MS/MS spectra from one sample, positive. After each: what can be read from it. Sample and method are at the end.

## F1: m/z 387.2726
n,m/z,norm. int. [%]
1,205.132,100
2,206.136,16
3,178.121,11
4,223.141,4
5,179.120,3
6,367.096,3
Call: Ion formula C20H36N4NaO2+; adduct and structure open. Eluted at 4.1 min.
Assigned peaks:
- 205.132 C10H18N2NaO+
- 178.121 C9H17NNaO+

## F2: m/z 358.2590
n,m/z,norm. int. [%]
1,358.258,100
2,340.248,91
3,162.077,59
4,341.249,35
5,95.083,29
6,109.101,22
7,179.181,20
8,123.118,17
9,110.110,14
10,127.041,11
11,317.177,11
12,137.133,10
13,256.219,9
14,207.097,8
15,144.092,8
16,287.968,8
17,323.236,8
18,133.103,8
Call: Ion formula C19H36NO5+; adduct and structure open. Eluted at 5.9 min.
Assigned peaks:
- 358.258 precursor
- 340.248 C19H34NO4+ (H2O lost)
- 179.181 C13H23+
- 162.077 C6H12NO4+
- 137.133 C10H17+
- 123.118 C9H15+
- 109.101 C8H13+

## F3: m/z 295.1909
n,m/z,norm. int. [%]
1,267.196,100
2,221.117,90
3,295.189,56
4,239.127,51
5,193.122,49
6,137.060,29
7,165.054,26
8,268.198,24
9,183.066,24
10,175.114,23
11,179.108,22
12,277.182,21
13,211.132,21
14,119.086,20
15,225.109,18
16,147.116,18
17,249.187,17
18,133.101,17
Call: Likely formula C17H26O4 ([M+H]+, ion C17H27O4+). Eluted at 6.1 min.
Possible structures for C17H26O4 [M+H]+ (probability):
- CCCCCCC1=C(O)C(=O)C(CCCCC)=C(O)C1=O (in silico), p=5%
- Embelin, CCCCCCCCCCCC1=C(O)C(=O)C=C(O)C1=O, p=5%
- something else, p=90%
Assigned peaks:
- 295.189 precursor
- 277.182 C17H25O3+ (H2O lost)
- 267.196 C16H27O3+ (CO lost)
- 249.187 C16H25O2+ (CH2O2 lost)
- 239.127 C13H19O4+ (C4H8 lost)
- 221.117 C13H17O3+ (C4H10O lost)
- 211.132 C12H19O3+ (C5H8O lost)
- 193.122 C12H17O2+
- 183.066 C9H11O4+
- 179.108 C11H15O2+
- 165.054 C9H9O3+
- 147.116 C11H15+
- 137.060 C8H9O2+
- 133.101 C10H13+
- 119.086 C9H11+

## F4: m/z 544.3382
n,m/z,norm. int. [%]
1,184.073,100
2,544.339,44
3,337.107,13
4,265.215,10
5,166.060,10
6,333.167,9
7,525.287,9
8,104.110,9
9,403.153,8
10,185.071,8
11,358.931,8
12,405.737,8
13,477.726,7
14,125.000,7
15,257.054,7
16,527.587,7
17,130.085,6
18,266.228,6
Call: Likely formula C28H50NO7P ([M+H]+, ion C28H51NO7P+). Likely class: Glycerophospholipids. Eluted at 7.2 min.
Assigned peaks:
- 544.339 precursor
- 265.215 C17H29O2+
- 184.073 C5H15NO4P+
- 125.000 C2H6O4P+

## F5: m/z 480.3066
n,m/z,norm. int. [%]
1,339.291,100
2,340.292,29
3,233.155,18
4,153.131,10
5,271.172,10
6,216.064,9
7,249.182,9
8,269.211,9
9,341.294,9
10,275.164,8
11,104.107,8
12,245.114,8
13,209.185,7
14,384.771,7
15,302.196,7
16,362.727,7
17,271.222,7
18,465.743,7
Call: [M+H]+ of LPE 18:1, C23H46NO7P (rule-based lipid annotation). Eluted at 7.5 min.
Assigned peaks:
- 339.291 C21H39O3+
- 269.211 C16H29O3+
- 245.114 C8H22O6P+
- 233.155 C15H21O2+
- 216.064 C5H15NO6P+

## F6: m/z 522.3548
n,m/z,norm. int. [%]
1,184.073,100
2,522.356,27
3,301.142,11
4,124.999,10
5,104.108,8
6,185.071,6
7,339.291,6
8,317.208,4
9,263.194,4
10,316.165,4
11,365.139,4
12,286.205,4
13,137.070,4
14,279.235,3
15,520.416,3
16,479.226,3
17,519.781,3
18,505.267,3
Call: Fragments are those of a lysophosphatidylcholine. Mass fits LPC 18:1, C26H52NO7P, as [M+H]+. Eluted at 7.7 min.
Assigned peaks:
- 522.356 precursor
- 339.291 C21H39O3+
- 301.142 C11H26O7P+
- 184.073 C5H15NO4P+
- 124.999 C2H6O4P+
- 104.108 C5H14NO+

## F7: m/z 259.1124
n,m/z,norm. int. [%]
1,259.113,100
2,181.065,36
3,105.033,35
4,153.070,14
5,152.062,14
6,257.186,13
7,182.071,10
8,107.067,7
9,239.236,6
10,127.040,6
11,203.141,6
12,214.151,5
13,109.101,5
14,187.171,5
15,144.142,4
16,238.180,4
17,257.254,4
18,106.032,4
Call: Likely formula C19H14O ([M+H]+, ion C19H15O+). Likely class: Benzene and substituted derivatives. Eluted at 7.9 min.
Possible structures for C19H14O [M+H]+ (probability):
- O=C(c1ccccc1)c1ccc(-c2ccccc2)cc1, p=42%
- O=C(c1ccccc1)c1ccc2c3c(cccc13)CC2, p=3%
- something else, p=55%
Assigned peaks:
- 259.113 precursor
- 181.065 C13H9O+ (C6H6 lost)
- 153.070 C12H9+
- 105.033 C7H5O+

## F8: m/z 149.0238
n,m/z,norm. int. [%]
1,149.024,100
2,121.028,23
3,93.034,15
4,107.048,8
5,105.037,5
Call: Ion formula C8H5O3+; adduct and structure open. Eluted at 8.0 min.
Assigned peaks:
- 149.024 precursor
- 121.028 C7H5O2+ (CO lost)
- 93.034 C6H5O+ (C2O2 lost)

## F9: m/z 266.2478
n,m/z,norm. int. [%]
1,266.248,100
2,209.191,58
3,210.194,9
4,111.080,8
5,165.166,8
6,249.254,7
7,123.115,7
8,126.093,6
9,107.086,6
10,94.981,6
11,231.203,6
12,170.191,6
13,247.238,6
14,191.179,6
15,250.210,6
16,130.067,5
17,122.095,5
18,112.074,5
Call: Ion formula C17H32NO+; adduct and structure open. Eluted at 8.0 min.
Assigned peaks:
- 266.248 precursor
- 209.191 C14H25O+ (C3H7N lost)
- 191.179 C14H23+ (C3H9NO lost)
- 170.191 C11H24N+ (C6H8O lost)
- 126.093 C7H12NO+
- 111.080 C7H11O+
- 107.086 C8H11+

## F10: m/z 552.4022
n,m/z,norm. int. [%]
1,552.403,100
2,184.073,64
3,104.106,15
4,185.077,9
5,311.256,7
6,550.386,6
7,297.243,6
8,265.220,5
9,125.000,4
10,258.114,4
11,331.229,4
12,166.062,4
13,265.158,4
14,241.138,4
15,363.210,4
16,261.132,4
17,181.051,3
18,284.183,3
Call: Level 3: LPC 20:0 | C28H58NO7P | [M+H]+. Eluted at 8.5 min.
Assigned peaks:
- 552.403 precursor
- 297.243 C18H33O3+
- 184.073 C5H15NO4P+
- 181.051 C9H9O4+
- 166.062 C5H13NO3P+
- 125.000 C2H6O4P+

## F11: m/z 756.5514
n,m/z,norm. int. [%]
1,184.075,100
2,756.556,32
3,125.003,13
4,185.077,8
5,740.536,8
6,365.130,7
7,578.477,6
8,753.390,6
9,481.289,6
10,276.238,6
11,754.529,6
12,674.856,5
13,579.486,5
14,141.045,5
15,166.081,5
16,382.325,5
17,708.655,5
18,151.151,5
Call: PC 34:3, C42H78NO8P, [M+H]+; phosphatidylcholine by its class-specific fragments. Eluted at 9.0 min.
Assigned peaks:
- 756.556 precursor
- 578.477 C35H64NO5+

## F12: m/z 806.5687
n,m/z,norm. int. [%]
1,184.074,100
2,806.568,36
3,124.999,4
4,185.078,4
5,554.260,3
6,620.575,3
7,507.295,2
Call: PC 38:6, C46H80NO8P, [M+H]+; phosphatidylcholine by its class-specific fragments. Eluted at 9.2 min.
Assigned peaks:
- 806.568 precursor
- 184.074 C5H15NO4P+
- 124.999 C2H6O4P+

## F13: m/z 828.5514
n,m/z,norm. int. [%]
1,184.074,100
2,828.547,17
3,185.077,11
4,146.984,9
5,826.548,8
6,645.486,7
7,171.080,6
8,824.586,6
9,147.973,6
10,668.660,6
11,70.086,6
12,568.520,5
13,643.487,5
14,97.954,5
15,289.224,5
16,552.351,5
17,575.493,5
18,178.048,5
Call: [M+H]+ of PC 40:9, C48H78NO8P. Eluted at 9.3 min.
Assigned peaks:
- 828.547 precursor
- 184.074 C5H15NO4P+
- 146.984 C4H4O4P+

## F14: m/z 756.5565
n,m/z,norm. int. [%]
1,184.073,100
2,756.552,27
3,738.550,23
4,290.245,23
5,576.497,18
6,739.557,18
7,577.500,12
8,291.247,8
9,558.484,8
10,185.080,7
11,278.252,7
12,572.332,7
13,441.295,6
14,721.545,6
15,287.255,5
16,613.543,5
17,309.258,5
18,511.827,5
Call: PC 34:3, C42H78NO8P, [M+H]+; phosphatidylcholine by its class-specific fragments. Sum composition; the individual chains are not resolved. Eluted at 9.5 min.
Assigned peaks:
- 756.552 precursor
- 738.550 C42H77NO7P+ (H2O lost)
- 572.332 C29H51NO8P+
- 441.295 C21H46O7P+
- 185.080 C9H13O4+
- 184.073 C5H15NO4P+

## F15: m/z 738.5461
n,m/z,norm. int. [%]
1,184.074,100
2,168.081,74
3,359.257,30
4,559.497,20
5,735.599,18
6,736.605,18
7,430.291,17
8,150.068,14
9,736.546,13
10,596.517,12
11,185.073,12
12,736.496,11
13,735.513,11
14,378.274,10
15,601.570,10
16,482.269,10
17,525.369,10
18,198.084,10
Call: Level 3: PC O-34:5 | C42H76NO7P | [M+H]+. Co-elutes with F14, which gives this ion as a fragment: possibly formed in the source. Eluted at 9.5 min.
Assigned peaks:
- 596.517 C36H71NO3P+
- 525.369 C30H54O5P+
- 482.269 C25H41NO6P+
- 430.291 C19H45NO7P+
- 359.257 C23H35O3+
- 184.074 C5H15NO4P+
- 168.081 C12H10N+

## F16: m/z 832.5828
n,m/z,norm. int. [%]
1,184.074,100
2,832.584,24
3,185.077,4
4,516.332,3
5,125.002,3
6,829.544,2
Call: phosphatidylcholine; PC 40:7; C48H82NO8P; [M+H]+. Eluted at 9.5 min.
Assigned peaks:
- 832.584 precursor
- 184.074 C5H15NO4P+

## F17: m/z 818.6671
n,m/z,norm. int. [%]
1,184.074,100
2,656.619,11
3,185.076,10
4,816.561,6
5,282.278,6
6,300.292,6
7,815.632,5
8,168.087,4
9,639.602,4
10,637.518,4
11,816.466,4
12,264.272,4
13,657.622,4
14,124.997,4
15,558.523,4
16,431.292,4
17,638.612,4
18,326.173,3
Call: [M+H]+ of PC 38:0, C46H92NO8P (rule-based lipid annotation). Only the total of carbons and double bonds is known. Eluted at 9.7 min.
Assigned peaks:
- 656.619 C40H82NO5+
- 300.292 C18H38NO2+
- 282.278 C18H36NO+
- 184.074 C5H15NO4P+
- 168.087 C5H14NO5+

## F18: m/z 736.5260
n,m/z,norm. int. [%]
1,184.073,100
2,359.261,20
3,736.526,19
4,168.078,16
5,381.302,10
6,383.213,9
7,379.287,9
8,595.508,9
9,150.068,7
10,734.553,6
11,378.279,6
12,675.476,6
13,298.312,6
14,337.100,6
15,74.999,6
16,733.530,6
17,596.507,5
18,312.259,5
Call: Ion formula probably C42H75NO7P+. Likely class: Glycerophospholipids. Eluted at 10.0 min.
Assigned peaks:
- 736.526 precursor
- 675.476 C40H68O6P+ (C2H7NO lost)
- 381.302 C23H41O4+
- 379.287 C23H39O4+
- 298.312 C19H40NO+
- 184.073 C5H15NO4P+
- 168.078 C5H15NO3P+

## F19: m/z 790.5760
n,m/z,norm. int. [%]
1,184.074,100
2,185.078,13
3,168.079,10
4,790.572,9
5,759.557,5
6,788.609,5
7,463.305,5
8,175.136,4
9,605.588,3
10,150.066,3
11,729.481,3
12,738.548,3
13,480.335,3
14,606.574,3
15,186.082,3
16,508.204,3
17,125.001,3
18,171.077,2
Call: ether phosphatidylcholine; PC O-38:7; C46H80NO7P; [M+H]+. Eluted at 10.1 min.
Assigned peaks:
- 790.572 precursor
- 184.074 C5H15NO4P+
- 168.079 C5H15NO3P+

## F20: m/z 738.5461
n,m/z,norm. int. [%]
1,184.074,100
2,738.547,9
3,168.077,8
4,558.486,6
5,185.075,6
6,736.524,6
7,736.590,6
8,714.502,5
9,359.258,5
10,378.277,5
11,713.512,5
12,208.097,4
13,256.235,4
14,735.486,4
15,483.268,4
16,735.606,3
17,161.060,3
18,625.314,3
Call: Level 3: PC O-34:5 | C42H76NO7P | [M+H]+. Eluted at 10.2 min.
Assigned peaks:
- 738.547 precursor
- 359.258 C23H35O3+
- 208.097 C11H14NO3+
- 184.074 C5H15NO4P+

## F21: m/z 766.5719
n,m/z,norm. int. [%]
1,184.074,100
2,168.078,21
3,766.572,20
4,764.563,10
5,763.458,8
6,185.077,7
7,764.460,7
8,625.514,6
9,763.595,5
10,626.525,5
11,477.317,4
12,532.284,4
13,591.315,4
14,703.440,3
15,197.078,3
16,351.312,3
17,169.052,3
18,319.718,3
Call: Ion formula C44H81NO7P+; adduct and structure open. Likely class: Glycerophospholipids. Eluted at 10.2 min.
Assigned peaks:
- 766.572 precursor
- 626.525 C37H73NO4P+
- 477.317 C28H46O4P+
- 184.074 C5H15NO4P+
- 168.078 C5H15NO3P+

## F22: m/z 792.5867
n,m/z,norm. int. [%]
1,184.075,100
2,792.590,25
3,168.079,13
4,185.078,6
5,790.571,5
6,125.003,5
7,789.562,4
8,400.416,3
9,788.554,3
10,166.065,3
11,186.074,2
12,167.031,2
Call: Lipid: PC O-38:6 (C46H82NO7P, [M+H]+). Sum composition; the individual chains are not resolved. Eluted at 10.5 min.
Assigned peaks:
- 792.590 precursor
- 168.079 C5H15NO3P+

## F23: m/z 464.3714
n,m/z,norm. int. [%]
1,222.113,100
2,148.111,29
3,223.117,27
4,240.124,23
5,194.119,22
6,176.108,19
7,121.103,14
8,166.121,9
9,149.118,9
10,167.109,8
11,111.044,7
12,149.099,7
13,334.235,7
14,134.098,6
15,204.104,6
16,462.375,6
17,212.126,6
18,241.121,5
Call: Ion formula C28H50NO4+; adduct and structure open. Likely class: Fatty Acyls. Eluted at 10.5 min.
Assigned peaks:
- 241.121 C16H17O2+
- 240.124 C12H18NO4+
- 222.113 C12H16NO3+
- 204.104 C12H14NO2+
- 194.119 C11H16NO2+
- 176.108 C11H14NO+
- 149.118 C7H17O3+
- 148.111 C10H14N+
- 121.103 C9H13+
- 111.044 C6H7O2+

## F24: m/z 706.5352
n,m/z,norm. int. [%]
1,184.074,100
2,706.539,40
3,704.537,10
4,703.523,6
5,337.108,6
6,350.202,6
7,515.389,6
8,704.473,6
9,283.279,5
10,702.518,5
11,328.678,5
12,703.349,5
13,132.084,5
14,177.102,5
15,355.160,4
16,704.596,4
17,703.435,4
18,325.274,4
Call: PC 30:0, C38H76NO8P, [M+H]+; phosphatidylcholine by its class-specific fragments. Eluted at 10.7 min.
Assigned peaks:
- 706.539 precursor
- 515.389 C29H56O5P+
- 184.074 C5H15NO4P+

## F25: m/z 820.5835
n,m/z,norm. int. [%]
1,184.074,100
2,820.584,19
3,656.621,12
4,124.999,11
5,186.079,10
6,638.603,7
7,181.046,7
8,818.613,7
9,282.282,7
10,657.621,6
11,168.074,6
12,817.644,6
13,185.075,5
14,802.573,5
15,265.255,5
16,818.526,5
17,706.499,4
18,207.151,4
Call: Ion formula C47H83NO8P+; adduct and structure open. Likely class: Glycerophospholipids. Eluted at 10.7 min.
Assigned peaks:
- 820.584 precursor
- 802.573 C47H81NO7P+ (H2O lost)
- 706.499 C44H69NO4P+
- 282.282 C18H36NO+
- 184.074 C5H15NO4P+
- 124.999 C2H6O4P+

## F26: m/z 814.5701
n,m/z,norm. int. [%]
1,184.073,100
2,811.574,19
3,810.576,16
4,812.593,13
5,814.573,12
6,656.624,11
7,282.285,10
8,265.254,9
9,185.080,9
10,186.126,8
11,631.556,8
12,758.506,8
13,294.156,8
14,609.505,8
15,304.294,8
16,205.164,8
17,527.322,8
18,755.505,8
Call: Ion formula C46H82NNaO7P+; adduct and structure open. Likely class: Glycerophospholipids. This ion alone may not settle the call. Eluted at 10.7 min.
Assigned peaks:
- 814.573 precursor
- 758.506 C42H74NNaO7P+ (C4H8 lost)
- 755.505 C43H73NaO7P+ (C3H9N lost)
- 265.254 C18H33O+
- 186.126 C11H17NNa+

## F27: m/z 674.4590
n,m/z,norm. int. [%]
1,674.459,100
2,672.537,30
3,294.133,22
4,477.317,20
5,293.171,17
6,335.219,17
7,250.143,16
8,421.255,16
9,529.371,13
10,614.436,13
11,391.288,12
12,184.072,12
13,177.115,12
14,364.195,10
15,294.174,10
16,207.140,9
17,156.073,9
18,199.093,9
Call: No confident match or formula. Eluted at 10.8 min.

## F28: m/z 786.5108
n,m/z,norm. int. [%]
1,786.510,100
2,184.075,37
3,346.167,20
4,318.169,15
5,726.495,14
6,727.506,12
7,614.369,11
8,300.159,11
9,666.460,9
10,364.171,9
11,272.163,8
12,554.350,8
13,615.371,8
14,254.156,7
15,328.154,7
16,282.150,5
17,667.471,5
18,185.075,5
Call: Formula only (level 4): ion C45H73NO8P+; adduct uncertain. Eluted at 10.9 min.
Assigned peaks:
- 786.510 precursor
- 727.506 C44H72O6P+ (CHNO2 lost)
- 667.471 C38H68O7P+
- 346.167 C19H24NO5+
- 282.150 C18H20NO2+
- 254.156 C17H20NO+

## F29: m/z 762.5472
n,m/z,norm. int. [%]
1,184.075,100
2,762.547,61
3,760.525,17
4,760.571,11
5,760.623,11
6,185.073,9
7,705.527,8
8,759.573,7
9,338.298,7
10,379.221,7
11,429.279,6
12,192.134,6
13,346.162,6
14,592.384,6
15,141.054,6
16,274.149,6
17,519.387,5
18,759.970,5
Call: Lipid: PC O-36:7 (C44H76NO7P, [M+H]+). Eluted at 11.0 min.
Assigned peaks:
- 762.547 precursor
- 705.527 C42H74O6P+ (C2H3NO lost)
- 429.279 C23H42O5P+
- 141.054 C7H9O3+

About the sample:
Organism or sample type: Tunicata
Mass spectrometer: Bruker Maxis qTOF
Preparation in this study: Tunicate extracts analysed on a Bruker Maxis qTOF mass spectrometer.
Sample metadata: material: tunicate extract; method: Bruker Maxis qTOF; setting: South Africa marine collection
Project: South African Tunicate Collection
